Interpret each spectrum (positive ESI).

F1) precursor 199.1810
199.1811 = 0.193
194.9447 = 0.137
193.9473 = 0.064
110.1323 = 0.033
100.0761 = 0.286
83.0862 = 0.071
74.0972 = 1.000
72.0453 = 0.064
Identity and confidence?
Main product ions: 100.0761 C5H10NO+, 83.0862 C6H11+, 74.0972 C4H12N+, 72.0453 C3H6NO+. Ion C11H23N2O+, likely [M+H]+ of C11H22N2O; structure open. Class: Organic carbonic acids and derivatives. (p = 0.95). It comes off at 244 s.
Ranked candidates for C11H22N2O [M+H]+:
3-cyclohexyl-1,1-diethylurea, CCN(CC)C(=O)NC1CCCCC1, p=0.20
something else, p=0.80

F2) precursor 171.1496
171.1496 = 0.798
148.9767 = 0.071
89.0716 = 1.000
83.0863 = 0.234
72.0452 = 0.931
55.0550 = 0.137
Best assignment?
Fragment formulas: 89.0716 C3H9N2O+, 83.0863 C6H11+, 72.0452 C3H6NO+. Ion C9H19N2O+, likely [M+H]+ of C9H18N2O; structure open. (p = 0.91). It comes off at 242 s.
Ranked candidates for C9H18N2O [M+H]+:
3-Cyclohexyl-1,1-dimethylurea, CN(C)C(=O)NC1CCCCC1, p=0.28
something else, p=0.72

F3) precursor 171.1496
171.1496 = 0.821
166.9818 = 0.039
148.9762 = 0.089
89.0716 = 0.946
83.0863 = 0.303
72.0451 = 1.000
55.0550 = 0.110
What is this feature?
Fragments: 89.0716 C3H9N2O+, 72.0451 C3H6NO+. Ion C9H19N2O+, likely [M+H]+ of C9H18N2O; structure open. (p = 0.91). It comes off at 247 s.
Ranked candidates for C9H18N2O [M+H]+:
3-Cyclohexyl-1,1-dimethylurea, CN(C)C(=O)NC1CCCCC1, p=0.28
something else, p=0.72

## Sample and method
Organism: Synechococcus elongatus
Acquired on: Q Exactive HF
Sample: genotype: wild type; extract: 80% methanol; treatment: CutA protein flow injection
Data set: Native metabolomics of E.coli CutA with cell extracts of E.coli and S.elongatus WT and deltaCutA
